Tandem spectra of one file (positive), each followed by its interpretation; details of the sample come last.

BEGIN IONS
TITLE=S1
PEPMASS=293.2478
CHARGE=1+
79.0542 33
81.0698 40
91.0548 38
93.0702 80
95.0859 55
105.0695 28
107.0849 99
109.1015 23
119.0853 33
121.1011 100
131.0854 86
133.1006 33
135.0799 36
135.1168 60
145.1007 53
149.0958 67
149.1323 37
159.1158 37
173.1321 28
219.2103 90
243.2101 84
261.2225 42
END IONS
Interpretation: The ion is C19H33O2+. It comes off at 8.0 min.
Assigned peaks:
- 79.0542 C6H7+
- 81.0698 C6H9+
- 91.0548 C7H7+
- 93.0702 C7H9+
- 95.0859 C7H11+
- 105.0695 C8H9+
- 107.0849 C8H11+
- 109.1015 C8H13+
- 119.0853 C9H11+
- 121.1011 C9H13+
- 131.0854 C10H11+
- 133.1006 C10H13+
- 135.0799 C9H11O+
- 135.1168 C10H15+
- 145.1007 C11H13+
- 149.0958 C10H13O+
- 149.1323 C11H17+
- 159.1158 C12H15+
- 219.2103 C16H27+ (C3H6O2 lost)
- 243.2101 C18H27+ (CH6O2 lost)

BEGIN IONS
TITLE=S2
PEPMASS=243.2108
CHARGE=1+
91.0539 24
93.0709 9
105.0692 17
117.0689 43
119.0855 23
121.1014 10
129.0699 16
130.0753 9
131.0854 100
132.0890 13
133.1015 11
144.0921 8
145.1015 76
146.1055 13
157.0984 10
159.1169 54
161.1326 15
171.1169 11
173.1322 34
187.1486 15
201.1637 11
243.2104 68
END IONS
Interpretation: The ion is C18H27+. It comes off at 8.0 min.
Candidates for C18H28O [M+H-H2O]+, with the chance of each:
- CCC=CCC=CCC=CC=CC(O)CC=CCC (in silico) (0.04)
- CCC=CCC=CC=CC(O)CC=CCC=CCC (in silico) (0.03)
- CCC=CCC=CCC=CCC=CC=CC(O)CC (in silico) (0.03)
- something else (0.90)
Assigned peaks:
- 91.0539 C7H7+
- 105.0692 C8H9+
- 117.0689 C9H9+
- 119.0855 C9H11+
- 121.1014 C9H13+
- 129.0699 C10H9+
- 131.0854 C10H11+
- 133.1015 C10H13+
- 145.1015 C11H13+ (C7H14 lost)
- 159.1169 C12H15+ (C6H12 lost)
- 161.1326 C12H17+ (C6H10 lost)
- 171.1169 C13H15+ (C5H12 lost)
- 173.1322 C13H17+ (C5H10 lost)
- 187.1486 C14H19+ (C4H8 lost)
- 201.1637 C15H21+ (C3H6 lost)
- 243.2104 C18H27+ precursor

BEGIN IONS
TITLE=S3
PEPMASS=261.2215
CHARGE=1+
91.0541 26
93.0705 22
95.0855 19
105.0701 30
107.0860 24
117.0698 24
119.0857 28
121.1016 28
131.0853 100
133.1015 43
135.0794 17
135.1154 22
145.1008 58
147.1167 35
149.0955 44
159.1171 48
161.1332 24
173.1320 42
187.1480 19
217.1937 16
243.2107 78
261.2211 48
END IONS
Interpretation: The ion is C18H29O+. Co-elutes with S1, which gives this ion as a fragment: possibly formed in the source. It comes off at 8.1 min.
Assigned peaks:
- 91.0541 C7H7+
- 93.0705 C7H9+
- 95.0855 C7H11+
- 105.0701 C8H9+
- 107.0860 C8H11+
- 117.0698 C9H9+
- 119.0857 C9H11+
- 121.1016 C9H13+
- 131.0853 C10H11+
- 133.1015 C10H13+
- 145.1008 C11H13+
- 147.1167 C11H15+
- 149.0955 C10H13O+
- 159.1171 C12H15+
- 161.1332 C12H17+
- 173.1320 C13H17+ (C5H12O lost)
- 187.1480 C14H19+ (C4H10O lost)
- 243.2107 C18H27+ (H2O lost)
- 261.2211 C18H29O+ precursor

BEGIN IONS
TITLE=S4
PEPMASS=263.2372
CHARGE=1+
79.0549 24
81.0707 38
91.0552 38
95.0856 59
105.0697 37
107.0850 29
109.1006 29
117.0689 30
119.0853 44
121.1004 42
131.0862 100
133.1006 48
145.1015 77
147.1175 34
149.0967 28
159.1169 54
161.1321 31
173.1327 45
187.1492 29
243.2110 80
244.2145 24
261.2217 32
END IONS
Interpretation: The ion is C18H31O+. It comes off at 8.2 min.
Assigned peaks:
- 79.0549 C6H7+
- 81.0707 C6H9+
- 95.0856 C7H11+
- 105.0697 C8H9+
- 107.0850 C8H11+
- 109.1006 C8H13+
- 117.0689 C9H9+
- 119.0853 C9H11+
- 121.1004 C9H13+
- 131.0862 C10H11+
- 133.1006 C10H13+
- 147.1175 C11H15+
- 149.0967 C10H13O+
- 161.1321 C12H17+

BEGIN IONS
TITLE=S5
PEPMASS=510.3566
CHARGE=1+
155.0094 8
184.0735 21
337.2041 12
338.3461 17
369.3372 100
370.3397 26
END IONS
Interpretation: The ion is C25H53NO7P+. It comes off at 8.2 min.
Assigned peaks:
- 155.0094 C3H8O5P+
- 184.0735 C5H15NO4P+
- 369.3372 C23H45O3+

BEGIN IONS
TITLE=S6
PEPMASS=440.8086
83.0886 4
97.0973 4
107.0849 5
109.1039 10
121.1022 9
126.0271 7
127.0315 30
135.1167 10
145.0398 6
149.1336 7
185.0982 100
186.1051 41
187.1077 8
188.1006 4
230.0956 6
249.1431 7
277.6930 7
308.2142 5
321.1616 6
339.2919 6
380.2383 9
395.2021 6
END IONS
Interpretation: Unassigned. It comes off at 8.4 min.

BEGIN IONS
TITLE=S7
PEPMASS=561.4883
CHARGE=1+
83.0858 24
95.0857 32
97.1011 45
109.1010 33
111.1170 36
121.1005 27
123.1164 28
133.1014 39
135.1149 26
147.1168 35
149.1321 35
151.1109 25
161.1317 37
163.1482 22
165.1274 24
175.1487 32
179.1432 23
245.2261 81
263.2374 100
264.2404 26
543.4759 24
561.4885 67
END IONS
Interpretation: The ion is C36H65O4+. It comes off at 8.6 min.
Assigned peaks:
- 83.0858 C6H11+
- 95.0857 C7H11+
- 97.1011 C7H13+
- 109.1010 C8H13+
- 111.1170 C8H15+
- 121.1005 C9H13+
- 123.1164 C9H15+
- 133.1014 C10H13+
- 147.1168 C11H15+
- 149.1321 C11H17+
- 151.1109 C10H15O+
- 161.1317 C12H17+
- 163.1482 C12H19+
- 165.1274 C11H17O+
- 175.1487 C13H19+
- 179.1432 C12H19O+
- 245.2261 C18H29+
- 263.2374 C18H31O+
- 543.4759 C36H63O3+ (H2O lost)
- 561.4885 C36H65O4+ precursor

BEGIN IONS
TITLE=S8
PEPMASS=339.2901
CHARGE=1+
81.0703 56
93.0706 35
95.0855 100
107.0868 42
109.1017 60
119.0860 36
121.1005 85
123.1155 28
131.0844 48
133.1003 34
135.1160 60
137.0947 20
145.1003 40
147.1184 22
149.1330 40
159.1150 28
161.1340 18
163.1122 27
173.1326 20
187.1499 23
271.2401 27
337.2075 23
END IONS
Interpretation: The ion is C21H39O3+. It comes off at 8.7 min.
Assigned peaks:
- 81.0703 C6H9+
- 93.0706 C7H9+
- 95.0855 C7H11+
- 109.1017 C8H13+
- 119.0860 C9H11+
- 121.1005 C9H13+
- 133.1003 C10H13+
- 135.1160 C10H15+
- 145.1003 C11H13+
- 149.1330 C11H17+
- 163.1122 C11H15O+
- 173.1326 C13H17+

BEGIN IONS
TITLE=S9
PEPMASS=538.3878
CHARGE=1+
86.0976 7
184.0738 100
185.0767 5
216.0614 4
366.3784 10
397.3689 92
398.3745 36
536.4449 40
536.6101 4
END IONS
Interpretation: The ion is C27H57NO7P+. Likely class: Glycerophospholipids. It comes off at 8.9 min.
Assigned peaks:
- 184.0738 C5H15NO4P+
- 397.3689 C25H49O3+

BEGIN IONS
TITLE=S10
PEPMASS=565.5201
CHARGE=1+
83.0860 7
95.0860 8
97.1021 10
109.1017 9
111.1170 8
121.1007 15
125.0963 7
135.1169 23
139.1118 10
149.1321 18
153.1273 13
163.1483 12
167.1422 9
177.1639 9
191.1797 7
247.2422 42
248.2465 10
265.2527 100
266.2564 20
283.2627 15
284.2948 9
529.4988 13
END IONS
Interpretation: The ion is C36H69O4+. It comes off at 9.1 min.
Assigned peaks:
- 83.0860 C6H11+
- 95.0860 C7H11+
- 97.1021 C7H13+
- 109.1017 C8H13+
- 111.1170 C8H15+
- 121.1007 C9H13+
- 125.0963 C8H13O+
- 135.1169 C10H15+
- 139.1118 C9H15O+
- 149.1321 C11H17+
- 153.1273 C10H17O+
- 163.1483 C12H19+
- 167.1422 C11H19O+
- 177.1639 C13H21+
- 191.1797 C14H23+
- 247.2422 C18H31+
- 265.2527 C18H33O+
- 283.2627 C18H35O2+
- 529.4988 C36H65O2+ (2 H2O lost)

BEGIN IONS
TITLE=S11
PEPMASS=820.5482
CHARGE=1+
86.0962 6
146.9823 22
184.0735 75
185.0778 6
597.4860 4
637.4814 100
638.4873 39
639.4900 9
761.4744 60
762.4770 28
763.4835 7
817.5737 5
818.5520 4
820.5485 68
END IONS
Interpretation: C44H80NNaO9P+; most likely C44H80NO9P as [M+Na]+. No structure assigned. Likely class: Glycerophospholipids. It comes off at 9.2 min.
Assigned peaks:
- 86.0962 C5H12N+
- 146.9823 C2H5NaO4P+
- 761.4744 C41H71NaO9P+ (C3H9N lost)
- 820.5485 C44H80NNaO9P+ precursor

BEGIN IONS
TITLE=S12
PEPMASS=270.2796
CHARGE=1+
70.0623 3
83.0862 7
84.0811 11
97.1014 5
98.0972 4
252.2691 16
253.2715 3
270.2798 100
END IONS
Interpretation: C17H36NO+; most likely C17H35NO as [M+H]+. No structure assigned. It comes off at 9.5 min.
Candidates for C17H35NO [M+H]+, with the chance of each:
- 1-aminoheptadec-3-en-2-ol, CCCCCCCCCCCCCC=CC(O)CN (0.07)
- N,N-dimethylpentadec-1-en-1-amine oxide, CCCCCCCCCCCCCC=C[N+](C)(C)[O-] (0.06)
- 3-(tetradec-1-enylamino)propan-1-ol, CCCCCCCCCCCCC=CNCCCO (0.03)
- something else (0.84)
Assigned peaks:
- 83.0862 C6H11+
- 84.0811 C5H10N+
- 97.1014 C7H13+
- 98.0972 C6H12N+
- 252.2691 C17H34N+ (H2O lost)
- 270.2798 C17H36NO+ precursor

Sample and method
Source given for the study: food metagenome
Acquired on: maXis
Extract: ethanol-water
Method: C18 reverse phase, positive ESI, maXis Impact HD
Material: food
Data set: GFOP - Food - Plate1-26;28
